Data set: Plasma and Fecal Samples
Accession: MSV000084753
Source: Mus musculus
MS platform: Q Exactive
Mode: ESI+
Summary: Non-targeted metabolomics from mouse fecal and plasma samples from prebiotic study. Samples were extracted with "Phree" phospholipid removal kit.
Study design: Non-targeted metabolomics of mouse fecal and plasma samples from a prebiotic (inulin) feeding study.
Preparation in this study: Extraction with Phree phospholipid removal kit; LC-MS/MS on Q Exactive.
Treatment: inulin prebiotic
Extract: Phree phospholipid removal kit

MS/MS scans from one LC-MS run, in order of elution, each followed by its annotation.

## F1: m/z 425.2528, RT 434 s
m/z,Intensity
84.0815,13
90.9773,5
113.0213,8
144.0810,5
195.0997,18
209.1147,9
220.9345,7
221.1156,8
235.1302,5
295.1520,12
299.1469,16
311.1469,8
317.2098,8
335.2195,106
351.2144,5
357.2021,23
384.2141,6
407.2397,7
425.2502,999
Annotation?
Unassigned.

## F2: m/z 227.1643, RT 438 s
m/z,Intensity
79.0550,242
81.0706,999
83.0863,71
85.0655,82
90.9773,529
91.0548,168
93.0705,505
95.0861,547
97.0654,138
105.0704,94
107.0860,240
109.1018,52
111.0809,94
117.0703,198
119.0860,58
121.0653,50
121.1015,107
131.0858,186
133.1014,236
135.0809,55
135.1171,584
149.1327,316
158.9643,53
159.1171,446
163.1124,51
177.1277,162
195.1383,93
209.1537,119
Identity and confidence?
Ion formula C13H23O3+; adduct and structure open.
Peak formulas, by exact mass: 79.0550 C6H7+ | 81.0706 C6H9+ | 83.0863 C6H11+ | 85.0655 C5H9O+ | 91.0548 C7H7+ | 93.0705 C7H9+ | 95.0861 C7H11+ | 97.0654 C6H9O+ | 105.0704 C8H9+ | 107.0860 C8H11+ | 109.1018 C8H13+ | 111.0809 C7H11O+ | 117.0703 C9H9+ | 119.0860 C9H11+ | 121.0653 C8H9O+ | 121.1015 C9H13+ | 131.0858 C10H11+ loss of C3H12O3 | 133.1014 C10H13+ loss of C3H10O3 | 135.1171 C10H15+ loss of C3H8O3 | 149.1327 C11H17+ loss of C2H6O3 | 159.1171 C12H15+ loss of CH8O3 | 163.1124 C11H15O+ loss of C2H8O2 | 177.1277 C12H17O+ loss of CH6O2 | 195.1383 C12H19O2+ loss of CH4O | 209.1537 C13H21O2+ loss of H2O

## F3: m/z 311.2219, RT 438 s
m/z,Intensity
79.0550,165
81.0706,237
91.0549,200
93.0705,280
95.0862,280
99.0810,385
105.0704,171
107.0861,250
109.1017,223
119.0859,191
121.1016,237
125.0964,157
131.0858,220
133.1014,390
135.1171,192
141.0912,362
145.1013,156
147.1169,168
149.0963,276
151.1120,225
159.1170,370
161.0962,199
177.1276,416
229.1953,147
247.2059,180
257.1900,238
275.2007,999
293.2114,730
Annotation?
Ion formula C18H31O4+; adduct and structure open.
Peak formulas, by exact mass: 79.0550 C6H7+ | 81.0706 C6H9+ | 91.0549 C7H7+ | 93.0705 C7H9+ | 95.0862 C7H11+ | 99.0810 C6H11O+ | 105.0704 C8H9+ | 107.0861 C8H11+ | 109.1017 C8H13+ | 119.0859 C9H11+ | 121.1016 C9H13+ | 125.0964 C8H13O+ | 131.0858 C10H11+ | 133.1014 C10H13+ | 135.1171 C10H15+ | 141.0912 C8H13O2+ | 145.1013 C11H13+ | 147.1169 C11H15+ | 149.0963 C10H13O+ | 151.1120 C10H15O+ | 159.1170 C12H15+ | 161.0962 C11H13O+ | 177.1276 C12H17O+ | 229.1953 C17H25+ loss of CH6O4 | 247.2059 C17H27O+ loss of CH2O2 + H2O | 257.1900 C18H25O+ loss of 3 H2O | 275.2007 C18H27O2+ loss of 2 H2O | 293.2114 C18H29O3+ loss of H2O

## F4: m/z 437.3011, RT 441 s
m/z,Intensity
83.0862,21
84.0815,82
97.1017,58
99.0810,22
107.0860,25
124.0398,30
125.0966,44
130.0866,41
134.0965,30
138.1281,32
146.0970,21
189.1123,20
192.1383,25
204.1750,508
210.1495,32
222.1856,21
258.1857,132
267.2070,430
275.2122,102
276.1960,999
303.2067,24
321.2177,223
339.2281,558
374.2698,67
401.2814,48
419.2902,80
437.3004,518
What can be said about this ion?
Ion formula C24H41N2O5+; adduct and structure open.
Peak formulas, by exact mass: 84.0815 C5H10N+ | 97.1017 C7H13+ | 125.0966 C8H13O+ | 130.0866 C6H12NO2+ | 204.1750 C14H22N+ | 258.1857 C17H24NO+ | 267.2070 C15H27N2O2+ | 275.2122 C17H27N2O+ | 276.1960 C17H26NO2+ | 321.2177 C18H29N2O3+ | 339.2281 C18H31N2O4+ loss of C6H10O | 374.2698 C23H36NO3+ loss of CH5NO2 | 401.2814 C24H37N2O3+ loss of 2 H2O | 419.2902 C24H39N2O4+ loss of H2O | 437.3004 precursor

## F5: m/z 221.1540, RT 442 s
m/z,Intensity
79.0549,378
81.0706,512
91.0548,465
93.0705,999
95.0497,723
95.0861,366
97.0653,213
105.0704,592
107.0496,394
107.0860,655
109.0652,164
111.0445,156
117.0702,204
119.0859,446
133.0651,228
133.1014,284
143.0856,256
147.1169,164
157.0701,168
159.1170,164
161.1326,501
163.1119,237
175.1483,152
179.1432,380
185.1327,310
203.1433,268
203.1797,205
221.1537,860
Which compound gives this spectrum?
Ion formula C14H21O2+; adduct and structure open.
Peak formulas, by exact mass: 79.0549 C6H7+ | 81.0706 C6H9+ | 91.0548 C7H7+ | 93.0705 C7H9+ | 95.0497 C6H7O+ | 95.0861 C7H11+ | 97.0653 C6H9O+ | 105.0704 C8H9+ | 107.0496 C7H7O+ | 107.0860 C8H11+ | 109.0652 C7H9O+ | 111.0445 C6H7O2+ | 117.0702 C9H9+ | 119.0859 C9H11+ | 133.0651 C9H9O+ loss of C5H12O | 133.1014 C10H13+ loss of C4H8O2 | 143.0856 C11H11+ loss of C3H10O2 | 147.1169 C11H15+ loss of C3H6O2 | 159.1170 C12H15+ loss of C2H6O2 | 161.1326 C12H17+ loss of C2H4O2 | 163.1119 C11H15O+ loss of C3H6O | 175.1483 C13H19+ loss of CH2O2 | 179.1432 C12H19O+ loss of C2H2O | 185.1327 C14H17+ loss of 2 H2O | 203.1433 C14H19O+ loss of H2O | 221.1537 precursor

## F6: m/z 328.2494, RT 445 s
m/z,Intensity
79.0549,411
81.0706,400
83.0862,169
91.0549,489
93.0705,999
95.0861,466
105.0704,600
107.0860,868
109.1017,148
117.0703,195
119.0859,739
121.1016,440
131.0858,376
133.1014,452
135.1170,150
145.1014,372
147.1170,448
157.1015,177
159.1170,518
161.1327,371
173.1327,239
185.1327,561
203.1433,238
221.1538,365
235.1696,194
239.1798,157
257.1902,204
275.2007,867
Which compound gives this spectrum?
Ion C18H34NO4+, likely [M+NH4]+ of C18H30O4; structure open.
Peak formulas, by exact mass: 79.0549 C6H7+ | 81.0706 C6H9+ | 83.0862 C6H11+ | 91.0549 C7H7+ | 93.0705 C7H9+ | 95.0861 C7H11+ | 105.0704 C8H9+ | 107.0860 C8H11+ | 109.1017 C8H13+ | 117.0703 C9H9+ | 119.0859 C9H11+ | 121.1016 C9H13+ | 131.0858 C10H11+ | 133.1014 C10H13+ | 135.1170 C10H15+ | 145.1014 C11H13+ | 147.1170 C11H15+ | 157.1015 C12H13+ | 159.1170 C12H15+ | 161.1327 C12H17+ | 173.1327 C13H17+ | 235.1696 C15H23O2+ loss of C3H11NO2 | 239.1798 C18H23+ loss of H11NO4 | 257.1902 C18H25O+ loss of H9NO3 | 275.2007 C18H27O2+ loss of 2 H2O + NH3

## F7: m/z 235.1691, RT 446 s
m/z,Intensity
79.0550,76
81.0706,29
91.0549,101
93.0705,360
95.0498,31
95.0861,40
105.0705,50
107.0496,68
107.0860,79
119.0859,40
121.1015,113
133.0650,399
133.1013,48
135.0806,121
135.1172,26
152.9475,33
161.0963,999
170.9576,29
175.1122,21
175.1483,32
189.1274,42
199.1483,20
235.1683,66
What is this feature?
Ion formula C15H23O2+; adduct and structure open.
Peak formulas, by exact mass: 79.0550 C6H7+ | 91.0549 C7H7+ | 93.0705 C7H9+ | 105.0705 C8H9+ | 107.0496 C7H7O+ | 107.0860 C8H11+ | 121.1015 C9H13+ | 133.0650 C9H9O+ | 133.1013 C10H13+ | 135.0806 C9H11O+ | 161.0963 C11H13O+ loss of C4H10O | 189.1274 C13H17O+ loss of C2H6O | 235.1683 precursor

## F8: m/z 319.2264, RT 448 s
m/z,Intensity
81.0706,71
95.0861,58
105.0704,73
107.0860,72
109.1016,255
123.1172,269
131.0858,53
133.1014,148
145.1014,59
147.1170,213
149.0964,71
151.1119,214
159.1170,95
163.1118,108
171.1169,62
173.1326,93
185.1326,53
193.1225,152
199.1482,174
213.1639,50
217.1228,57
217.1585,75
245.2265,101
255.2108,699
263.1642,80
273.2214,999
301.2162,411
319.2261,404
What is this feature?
Ion formula C20H31O3+; adduct and structure open.
Peak formulas, by exact mass: 81.0706 C6H9+ | 95.0861 C7H11+ | 105.0704 C8H9+ | 107.0860 C8H11+ | 109.1016 C8H13+ | 123.1172 C9H15+ | 131.0858 C10H11+ | 133.1014 C10H13+ | 145.1014 C11H13+ | 147.1170 C11H15+ | 149.0964 C10H13O+ | 151.1119 C10H15O+ | 159.1170 C12H15+ | 163.1118 C11H15O+ | 171.1169 C13H15+ | 173.1326 C13H17+ | 185.1326 C14H17+ | 193.1225 C12H17O2+ | 199.1482 C15H19+ | 213.1639 C16H21+ | 217.1228 C14H17O2+ | 217.1585 C15H21O+ | 245.2265 C18H29+ loss of C2H2O3 | 255.2108 C19H27+ loss of CH2O2 + H2O | 263.1642 C16H23O3+ loss of C4H8 | 273.2214 C19H29O+ loss of CH2O2 | 301.2162 C20H29O2+ loss of H2O | 319.2261 precursor

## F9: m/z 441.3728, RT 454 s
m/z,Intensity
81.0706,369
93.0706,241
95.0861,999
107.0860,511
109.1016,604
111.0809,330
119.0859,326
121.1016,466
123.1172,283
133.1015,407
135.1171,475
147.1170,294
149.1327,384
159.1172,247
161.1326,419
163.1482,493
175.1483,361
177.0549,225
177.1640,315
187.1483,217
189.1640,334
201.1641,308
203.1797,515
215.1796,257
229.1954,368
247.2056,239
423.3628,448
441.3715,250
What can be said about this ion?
Ion formula C30H49O2+; adduct and structure open. Likely class: Prenol lipids.
Peak formulas, by exact mass: 81.0706 C6H9+ | 93.0706 C7H9+ | 95.0861 C7H11+ | 107.0860 C8H11+ | 109.1016 C8H13+ | 111.0809 C7H11O+ | 119.0859 C9H11+ | 121.1016 C9H13+ | 123.1172 C9H15+ | 133.1015 C10H13+ | 135.1171 C10H15+ | 147.1170 C11H15+ | 149.1327 C11H17+ | 159.1172 C12H15+ | 161.1326 C12H17+ | 163.1482 C12H19+ | 175.1483 C13H19+ | 177.1640 C13H21+ | 187.1483 C14H19+ | 189.1640 C14H21+ | 201.1641 C15H21+ | 203.1797 C15H23+ | 215.1796 C16H23+ | 229.1954 C17H25+ | 247.2056 C17H27O+ | 423.3628 C30H47O+ loss of H2O | 441.3715 precursor

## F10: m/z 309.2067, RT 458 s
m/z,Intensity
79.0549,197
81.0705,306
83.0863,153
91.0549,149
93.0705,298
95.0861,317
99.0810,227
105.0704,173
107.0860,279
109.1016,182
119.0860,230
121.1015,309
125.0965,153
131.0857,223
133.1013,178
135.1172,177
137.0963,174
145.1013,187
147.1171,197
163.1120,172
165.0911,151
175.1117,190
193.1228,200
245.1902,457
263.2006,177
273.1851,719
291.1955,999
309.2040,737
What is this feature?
Unknown.

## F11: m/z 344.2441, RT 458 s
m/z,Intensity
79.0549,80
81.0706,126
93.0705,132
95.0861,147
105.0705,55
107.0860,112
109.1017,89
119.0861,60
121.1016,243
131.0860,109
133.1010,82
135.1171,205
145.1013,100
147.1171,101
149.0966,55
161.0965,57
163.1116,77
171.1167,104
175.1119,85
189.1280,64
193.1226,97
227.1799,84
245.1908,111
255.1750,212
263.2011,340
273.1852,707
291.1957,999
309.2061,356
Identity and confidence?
Ion C18H34NO5+, likely [M+NH4]+ of C18H30O5; structure open.
Peak formulas, by exact mass: 79.0549 C6H7+ | 81.0706 C6H9+ | 93.0705 C7H9+ | 95.0861 C7H11+ | 105.0705 C8H9+ | 107.0860 C8H11+ | 109.1017 C8H13+ | 119.0861 C9H11+ | 121.1016 C9H13+ | 131.0860 C10H11+ | 133.1010 C10H13+ | 135.1171 C10H15+ | 145.1013 C11H13+ | 147.1171 C11H15+ | 149.0966 C10H13O+ | 161.0965 C11H13O+ | 163.1116 C11H15O+ | 171.1167 C13H15+ | 175.1119 C12H15O+ | 189.1280 C13H17O+ | 227.1799 C17H23+ | 245.1908 C17H25O+ loss of CH9NO4 | 255.1750 C18H23O+ loss of H11NO4 | 263.2011 C17H27O2+ loss of CH7NO3 | 273.1852 C18H25O2+ loss of H9NO3 | 291.1957 C18H27O3+ loss of 2 H2O + NH3 | 309.2061 C18H29O4+ loss of H2O + NH3

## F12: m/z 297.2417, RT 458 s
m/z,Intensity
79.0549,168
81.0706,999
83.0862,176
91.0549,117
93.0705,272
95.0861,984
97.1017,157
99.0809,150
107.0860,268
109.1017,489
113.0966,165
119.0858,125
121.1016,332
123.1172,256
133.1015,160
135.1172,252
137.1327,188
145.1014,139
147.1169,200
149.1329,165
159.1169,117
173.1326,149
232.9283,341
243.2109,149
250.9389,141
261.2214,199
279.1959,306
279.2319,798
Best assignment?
Ion formula C18H33O3+; adduct and structure open.
Peak formulas, by exact mass: 79.0549 C6H7+ | 81.0706 C6H9+ | 83.0862 C6H11+ | 91.0549 C7H7+ | 93.0705 C7H9+ | 95.0861 C7H11+ | 97.1017 C7H13+ | 99.0809 C6H11O+ | 107.0860 C8H11+ | 109.1017 C8H13+ | 113.0966 C7H13O+ | 119.0858 C9H11+ | 121.1016 C9H13+ | 123.1172 C9H15+ | 133.1015 C10H13+ | 135.1172 C10H15+ | 137.1327 C10H17+ | 145.1014 C11H13+ | 147.1169 C11H15+ | 149.1329 C11H17+ | 159.1169 C12H15+ | 243.2109 C18H27+ loss of 3 H2O | 261.2214 C18H29O+ loss of 2 H2O | 279.2319 C18H31O2+ loss of H2O

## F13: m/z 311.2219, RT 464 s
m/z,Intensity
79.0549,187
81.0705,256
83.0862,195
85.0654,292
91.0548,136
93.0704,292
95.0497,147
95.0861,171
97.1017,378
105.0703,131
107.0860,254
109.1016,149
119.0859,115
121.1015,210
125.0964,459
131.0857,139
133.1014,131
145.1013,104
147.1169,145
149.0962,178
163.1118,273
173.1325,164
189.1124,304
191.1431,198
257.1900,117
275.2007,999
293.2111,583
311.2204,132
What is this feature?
Ion formula C18H31O4+; adduct and structure open.
Peak formulas, by exact mass: 79.0549 C6H7+ | 81.0705 C6H9+ | 83.0862 C6H11+ | 85.0654 C5H9O+ | 91.0548 C7H7+ | 93.0704 C7H9+ | 95.0497 C6H7O+ | 95.0861 C7H11+ | 97.1017 C7H13+ | 105.0703 C8H9+ | 107.0860 C8H11+ | 109.1016 C8H13+ | 119.0859 C9H11+ | 121.1015 C9H13+ | 125.0964 C8H13O+ | 131.0857 C10H11+ | 133.1014 C10H13+ | 145.1013 C11H13+ | 147.1169 C11H15+ | 149.0962 C10H13O+ | 163.1118 C11H15O+ | 189.1124 C9H17O4+ | 191.1431 C13H19O+ | 257.1900 C18H25O+ loss of 3 H2O | 275.2007 C18H27O2+ loss of 2 H2O | 293.2111 C18H29O3+ loss of H2O | 311.2204 precursor

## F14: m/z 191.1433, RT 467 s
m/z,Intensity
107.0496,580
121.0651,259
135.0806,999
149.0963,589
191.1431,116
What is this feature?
Ion formula C13H19O+; adduct and structure open.
Peak formulas, by exact mass: 107.0496 C7H7O+ loss of C6H12 | 121.0651 C8H9O+ loss of C5H10 | 135.0806 C9H11O+ loss of C4H8 | 149.0963 C10H13O+ loss of C3H6 | 191.1431 precursor

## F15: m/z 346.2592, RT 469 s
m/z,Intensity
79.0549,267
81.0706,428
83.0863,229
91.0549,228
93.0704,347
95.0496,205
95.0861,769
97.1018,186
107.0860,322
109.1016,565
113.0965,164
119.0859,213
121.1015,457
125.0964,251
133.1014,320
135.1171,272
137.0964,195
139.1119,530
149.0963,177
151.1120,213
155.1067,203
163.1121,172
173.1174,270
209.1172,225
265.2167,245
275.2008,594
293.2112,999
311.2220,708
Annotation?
Ion C18H36NO5+, likely [M+NH4]+ of C18H32O5; structure open.
Peak formulas, by exact mass: 79.0549 C6H7+ | 81.0706 C6H9+ | 83.0863 C6H11+ | 91.0549 C7H7+ | 93.0704 C7H9+ | 95.0496 C6H7O+ | 95.0861 C7H11+ | 97.1018 C7H13+ | 107.0860 C8H11+ | 109.1016 C8H13+ | 113.0965 C7H13O+ | 119.0859 C9H11+ | 121.1015 C9H13+ | 125.0964 C8H13O+ | 133.1014 C10H13+ | 135.1171 C10H15+ | 137.0964 C9H13O+ | 139.1119 C9H15O+ | 149.0963 C10H13O+ | 151.1120 C10H15O+ | 155.1067 C9H15O2+ | 163.1121 C11H15O+ | 173.1174 C9H17O3+ | 265.2167 C17H29O2+ loss of CH7NO3 | 275.2008 C18H27O2+ loss of H9NO3 | 293.2112 C18H29O3+ loss of 2 H2O + NH3 | 311.2220 C18H31O4+ loss of H2O + NH3

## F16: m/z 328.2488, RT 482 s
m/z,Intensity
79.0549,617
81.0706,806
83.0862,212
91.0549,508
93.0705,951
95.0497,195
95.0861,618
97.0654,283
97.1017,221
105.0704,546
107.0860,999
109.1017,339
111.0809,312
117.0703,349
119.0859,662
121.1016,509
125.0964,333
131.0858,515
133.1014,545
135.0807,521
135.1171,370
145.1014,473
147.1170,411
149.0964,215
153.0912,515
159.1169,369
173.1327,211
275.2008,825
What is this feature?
Ion formula C18H34NO4+; adduct and structure open.
Peak formulas, by exact mass: 79.0549 C6H7+ | 81.0706 C6H9+ | 83.0862 C6H11+ | 91.0549 C7H7+ | 93.0705 C7H9+ | 95.0497 C6H7O+ | 95.0861 C7H11+ | 97.0654 C6H9O+ | 97.1017 C7H13+ | 105.0704 C8H9+ | 107.0860 C8H11+ | 109.1017 C8H13+ | 111.0809 C7H11O+ | 117.0703 C9H9+ | 119.0859 C9H11+ | 121.1016 C9H13+ | 125.0964 C8H13O+ | 131.0858 C10H11+ | 133.1014 C10H13+ | 135.0807 C9H11O+ | 135.1171 C10H15+ | 145.1014 C11H13+ | 147.1170 C11H15+ | 149.0964 C10H13O+ | 153.0912 C9H13O2+ | 159.1169 C12H15+ | 173.1327 C13H17+ | 275.2008 C18H27O2+ loss of 2 H2O + NH3

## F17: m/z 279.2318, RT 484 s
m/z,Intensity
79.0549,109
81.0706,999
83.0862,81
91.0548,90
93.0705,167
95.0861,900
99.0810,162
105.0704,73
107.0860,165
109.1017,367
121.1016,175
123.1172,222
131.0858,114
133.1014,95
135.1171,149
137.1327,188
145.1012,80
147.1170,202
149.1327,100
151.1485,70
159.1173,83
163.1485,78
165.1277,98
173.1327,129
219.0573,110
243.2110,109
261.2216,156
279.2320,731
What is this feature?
[M+H]+ of FA 18:3, C18H30O2; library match, given at the level the spectrum supports. Double-bond position and branching are not determined. Class: fatty acid.
Peak formulas, by exact mass: 79.0549 C6H7+ | 81.0706 C6H9+ | 83.0862 C6H11+ | 91.0548 C7H7+ | 93.0705 C7H9+ | 95.0861 C7H11+ | 105.0704 C8H9+ | 107.0860 C8H11+ | 109.1017 C8H13+ | 121.1016 C9H13+ | 123.1172 C9H15+ | 131.0858 C10H11+ | 133.1014 C10H13+ | 135.1171 C10H15+ | 137.1327 C10H17+ | 145.1012 C11H13+ | 147.1170 C11H15+ | 149.1327 C11H17+ | 151.1485 C11H19+ | 163.1485 C12H19+ | 243.2110 C18H27+ loss of 2 H2O | 261.2216 C18H29O+ loss of H2O | 279.2320 precursor

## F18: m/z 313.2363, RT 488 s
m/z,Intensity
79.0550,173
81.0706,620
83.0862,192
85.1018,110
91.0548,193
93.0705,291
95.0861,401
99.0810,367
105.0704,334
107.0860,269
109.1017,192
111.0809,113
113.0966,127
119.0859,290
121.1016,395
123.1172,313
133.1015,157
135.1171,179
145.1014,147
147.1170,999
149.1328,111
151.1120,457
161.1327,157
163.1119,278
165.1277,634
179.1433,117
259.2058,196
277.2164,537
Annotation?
Ion formula C18H33O4+; adduct and structure open.
Peak formulas, by exact mass: 79.0550 C6H7+ | 81.0706 C6H9+ | 83.0862 C6H11+ | 85.1018 C6H13+ | 91.0548 C7H7+ | 93.0705 C7H9+ | 95.0861 C7H11+ | 99.0810 C6H11O+ | 105.0704 C8H9+ | 107.0860 C8H11+ | 109.1017 C8H13+ | 111.0809 C7H11O+ | 113.0966 C7H13O+ | 119.0859 C9H11+ | 121.1016 C9H13+ | 123.1172 C9H15+ | 133.1015 C10H13+ | 135.1171 C10H15+ | 145.1014 C11H13+ | 147.1170 C11H15+ | 149.1328 C11H17+ | 151.1120 C10H15O+ | 161.1327 C12H17+ | 163.1119 C11H15O+ | 165.1277 C11H17O+ | 179.1433 C12H19O+ | 259.2058 C18H27O+ loss of 3 H2O | 277.2164 C18H29O2+ loss of 2 H2O

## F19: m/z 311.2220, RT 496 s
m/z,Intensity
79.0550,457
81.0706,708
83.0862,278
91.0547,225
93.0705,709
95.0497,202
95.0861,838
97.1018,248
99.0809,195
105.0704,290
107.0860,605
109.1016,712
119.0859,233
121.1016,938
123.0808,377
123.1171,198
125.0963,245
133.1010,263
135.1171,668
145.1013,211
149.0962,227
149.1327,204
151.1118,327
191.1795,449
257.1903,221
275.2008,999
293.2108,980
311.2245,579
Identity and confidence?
No confident match or formula.

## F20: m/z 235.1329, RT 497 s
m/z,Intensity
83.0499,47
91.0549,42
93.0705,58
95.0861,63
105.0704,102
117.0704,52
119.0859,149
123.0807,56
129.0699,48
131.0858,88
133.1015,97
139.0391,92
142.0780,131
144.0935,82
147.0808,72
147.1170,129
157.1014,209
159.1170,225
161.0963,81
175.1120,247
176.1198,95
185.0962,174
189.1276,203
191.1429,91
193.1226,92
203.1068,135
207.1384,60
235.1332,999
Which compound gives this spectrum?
Ion formula C14H19O3+; adduct and structure open.
Peak formulas, by exact mass: 83.0499 C5H7O+ | 91.0549 C7H7+ | 93.0705 C7H9+ | 95.0861 C7H11+ | 105.0704 C8H9+ | 117.0704 C9H9+ | 119.0859 C9H11+ | 123.0807 C8H11O+ | 129.0699 C10H9+ | 131.0858 C10H11+ | 133.1015 C10H13+ | 139.0391 C7H7O3+ loss of C7H12 | 142.0780 C11H10+• | 144.0935 C11H12+• | 147.0808 C10H11O+ loss of C4H8O2 | 147.1170 C11H15+ loss of C3H4O3 | 157.1014 C12H13+ loss of C2H6O3 | 159.1170 C12H15+ loss of C2H4O3 | 161.0963 C11H13O+ loss of C3H6O2 | 175.1120 C12H15O+ loss of C2H4O2 | 176.1198 C12H16O+• | 185.0962 C13H13O+ loss of CH6O2 | 189.1276 C13H17O+ loss of CH2O2 | 191.1429 C13H19O+ loss of CO2 | 193.1226 C12H17O2+ loss of C2H2O | 203.1068 C13H15O2+ loss of CH4O | 207.1384 C13H19O2+ loss of CO | 235.1332 precursor

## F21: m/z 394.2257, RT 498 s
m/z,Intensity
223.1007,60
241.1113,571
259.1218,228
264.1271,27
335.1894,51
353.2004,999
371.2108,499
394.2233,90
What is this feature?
Unknown.

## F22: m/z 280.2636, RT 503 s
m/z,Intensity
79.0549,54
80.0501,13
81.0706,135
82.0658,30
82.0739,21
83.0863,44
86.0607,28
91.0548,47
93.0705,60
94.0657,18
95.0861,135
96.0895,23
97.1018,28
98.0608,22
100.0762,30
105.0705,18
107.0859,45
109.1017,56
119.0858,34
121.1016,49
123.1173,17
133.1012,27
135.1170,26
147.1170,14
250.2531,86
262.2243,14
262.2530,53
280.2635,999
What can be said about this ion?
Ion formula C18H34NO+; adduct and structure open.
Peak formulas, by exact mass: 79.0549 C6H7+ | 80.0501 C5H6N+ | 81.0706 C6H9+ | 82.0658 C5H8N+ | 83.0863 C6H11+ | 86.0607 C4H8NO+ | 91.0548 C7H7+ | 93.0705 C7H9+ | 94.0657 C6H8N+ | 95.0861 C7H11+ | 97.1018 C7H13+ | 98.0608 C5H8NO+ | 100.0762 C5H10NO+ | 105.0705 C8H9+ | 107.0859 C8H11+ | 109.1017 C8H13+ | 119.0858 C9H11+ | 121.1016 C9H13+ | 123.1173 C9H15+ | 133.1012 C10H13+ | 135.1170 C10H15+ | 147.1170 C11H15+ | 250.2531 C17H32N+ loss of CH2O | 262.2530 C18H32N+ loss of H2O | 280.2635 precursor
